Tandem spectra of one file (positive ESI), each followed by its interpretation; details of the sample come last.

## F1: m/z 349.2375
(161.0962,13%) C11H13O+, (175.1119,9%) C12H15O+, (253.1950,28%) C19H25+ loss of C2H8O4, (271.2054,46%) C19H27O+ loss of C2H6O3, (283.2054,9%) C20H27O+ loss of CH6O3
(295.2051,15%) C21H27O+ loss of 3 H2O, (313.2155,24%) C21H29O2+ loss of 2 H2O, (331.2266,100%) C21H31O3+ loss of H2O, (332.2298,8%), (349.2372,14%) C21H33O4+ precursor
Interpretation: Ion formula C21H33O4+; adduct and structure open. Confidence 1.00. Observed at 3.0 min.

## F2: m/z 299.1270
(85.0285,4%), (107.0492,78%) C7H7O+, (133.0648,100%) C9H9O+, (145.0648,10%) C10H9O+, (149.0599,8%) C9H9O2+
(159.0806,5%) C11H11O+, (235.1119,4%) C17H15O+ loss of CH2O2 + H2O, (245.0960,8%) C18H13O+ loss of 3 H2O, (263.1064,20%) C18H15O2+ loss of 2 H2O, (281.1168,11%) C18H17O3+ loss of H2O
Interpretation: Putatively Enterolactone (C18H18O4, [M+H]+): O=C1OCC(Cc2cccc(O)c2)C1Cc1cccc(O)c1. Observed at 3.0 min.

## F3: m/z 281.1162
(107.0492,7%) C7H7O+, (133.0648,100%) C9H9O+, (149.0598,11%) C9H9O2+, (245.0960,7%) C18H13O+ loss of 2 H2O, (263.1064,18%) C18H15O2+ loss of H2O
(281.1165,25%) C18H17O3+ precursor
Interpretation: Ion formula C18H17O3+; adduct and structure open. Confidence 0.98. Observed at 3.0 min.

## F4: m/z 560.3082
(141.0183,22%) C6H5O4+, (170.0602,15%) C11H8NO+, (253.1951,25%) C19H25+, (271.2054,21%) C19H27O+, (283.2054,18%) C20H27O+
(295.2052,45%) C21H27O+, (301.2158,21%) C20H29O2+, (313.2157,71%), (331.2267,100%) C21H31O3+, (349.2377,19%) C21H33O4+
Interpretation: Ion C27H46NO11+, likely [M+NH4]+ of C27H42O11; structure open. Confidence 0.92. Observed at 3.0 min.
Possible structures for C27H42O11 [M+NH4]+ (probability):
  CC12CCC(OC3OC(C(=O)O)C(O)C(O)C3O)CC1CCC1C2C(O)CC2(C)C1CCC2(O)C(=O)CO, p=0.12
  Cortolone-3-glucuronide, CC12CC(OC3OC(C(=O)O)C(O)C(O)C3O)CCC1CCC1C2C(=O)CC2(C)C1CCC2(O)C(O)CO, p=0.09
  other, p=0.79

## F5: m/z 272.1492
(55.0548,24%) C4H7+, (83.0857,10%) C6H11+, (84.0446,40%) C4H6NO+, (97.1013,34%) C7H13+, (102.0550,33%) C4H8NO2+
(125.0961,23%) C8H13O+, (130.0500,90%) C5H8NO3+, (130.0643,11%), (148.0605,100%) C5H10NO4+, (272.1490,23%) C13H22NO5+ precursor
Interpretation: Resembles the [M+H-H2O]+ spectrum of 3-hydroxylauroyl glutamic acid (CCCCCCCCCC(O)CC(=O)NC(CCC(=O)O)C(=O)O, m/z 328.2118); the precursor differs by -C4H8. That gives C13H22NO5+. Treat the relationship as a lead only. Observed at 3.0 min.

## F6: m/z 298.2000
(85.0286,100%) C4H5O2+, (107.0492,69%) C7H7O+, (109.1013,18%) C8H13+, (130.0500,9%) C5H8NO3+, (133.0648,90%) C9H9O+
(145.0649,9%) C10H9O+, (239.1279,15%) C13H19O4+ loss of C3H9N, (263.1065,19%), (281.1167,10%), (298.2007,37%) C16H28NO4+ precursor
Interpretation: acylcarnitine; CAR 9:2; C16H27NO4; [M+H]+. Observed at 3.0 min.

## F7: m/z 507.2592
(133.1012,51%) C10H13+, (135.1168,33%) C10H15+, (145.1012,23%) C11H13+, (147.1169,36%) C11H15+, (253.1953,35%) C19H25+
(277.1952,24%) C21H25+, (283.2053,35%) C20H27O+, (295.2054,100%) C21H27O+, (313.2157,79%) C21H29O2+, (331.2264,39%) C21H31O3+
Interpretation: Ion formula C27H39O9+; adduct and structure open. Confidence 0.92. Observed at 3.0 min.
Possible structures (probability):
  Cortolone-3-glucuronide, CC12CC(OC3OC(C(=O)O)C(O)C(O)C3O)CCC1CCC1C2C(=O)CC2(C)C1CCC2(O)C(O)CO as [M+H-2H2O]+, p=0.18
  CC12CCC(OC3OC(C(=O)O)C(O)C(O)C3O)CC1CCC1C2C(O)CC2(C)C1CCC2(O)C(=O)CO as [M+H-2H2O]+, p=0.11
  CC12CC(=O)C3C(CCC4CC(OC5OC(C(=O)O)C(O)C(O)C5O)CCC43C)C1CCC2C(=O)CO as [M+H-H2O]+, p=0.06
  CC12CC(=O)C3C(CCC4CC(O)CCC43C)C1CCC2C(=O)COC1OC(C(=O)O)C(O)C(O)C1O as [M+H-H2O]+, p=0.04
  other, p=0.61

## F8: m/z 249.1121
(55.0548,31%) C4H7+, (153.0547,60%) C8H9O3+ loss of C6H8O, (161.0962,7%) C11H13O+ loss of C3H4O3, (165.0547,27%) C9H9O3+ loss of C5H8O, (189.0910,31%) C12H13O2+ loss of C2H4O2
(203.1066,7%) C13H15O2+ loss of CH2O2, (207.1017,100%) C12H15O3+ loss of C2H2O, (208.1050,6%), (249.1118,4%) C14H17O4+ precursor
Interpretation: Ion formula C14H17O4+; adduct and structure open. Confidence 1.00. Observed at 3.0 min.

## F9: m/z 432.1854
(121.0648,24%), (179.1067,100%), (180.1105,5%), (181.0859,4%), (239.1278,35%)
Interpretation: Unassigned. Observed at 3.1 min.

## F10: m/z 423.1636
(133.1011,9%) C10H13+, (151.0754,100%) C9H11O2+, (165.1275,5%) C11H17O+, (193.1223,16%) C12H17O2+, (203.1065,5%) C13H15O2+
(229.1222,10%) C15H17O2+, (229.1435,19%) C12H21O4+, (245.1171,5%) C15H17O3+, (247.1327,33%) C15H19O3+, (291.0860,6%) C15H15O6+
Interpretation: Ion formula C21H27O9+; adduct and structure open. Confidence 0.98. Observed at 3.1 min.

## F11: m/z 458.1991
(151.0754,100%) C9H11O2+, (152.0789,4%), (165.0912,5%) C10H13O2+, (167.0703,7%) C9H11O3+, (229.1223,7%) C15H17O2+
(245.1171,4%) C15H17O3+, (247.1328,39%) C15H19O3+, (265.1434,11%) C15H21O4+, (291.0859,6%), (423.1649,7%) C21H27O9+ loss of H2O + NH3
Interpretation: Ion C21H32NO10+, likely [M+NH4]+ of C21H28O10; structure open. Class: Organooxygen compounds. Confidence 0.97. Observed at 3.1 min.
Possible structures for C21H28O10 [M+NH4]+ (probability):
  gamma-CEHC glucuronide, Cc1c(OC2OC(C(=O)O)C(O)C(O)C2O)cc2c(c1C)OC(C)(CCC(=O)O)CC2, p=0.45
  other, p=0.55

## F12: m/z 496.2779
(93.0699,12%) C7H9+, (121.1012,56%) C9H13+, (139.1118,31%) C9H15O+, (141.0182,32%) C6H5O4+, (149.0962,14%) C10H13O+
(159.0289,10%) C6H7O5+, (167.1068,100%) C10H15O2+, (185.1173,63%) C10H17O3+, (249.1850,20%) C16H25O2+, (267.1955,20%) C16H27O3+
Interpretation: Ion C22H42NO11+, likely [M+NH4]+ of C22H38O11; structure open. Confidence 0.98. Observed at 3.1 min.

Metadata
Organism or sample type: Homo sapiens
Instrument: Q Exactive
Clinical group: healthy
Material: urine
Extract: methanol
Method: C18 positive ESI, Q Exactive
Project: Amerindians UrbanizationGradient
Repository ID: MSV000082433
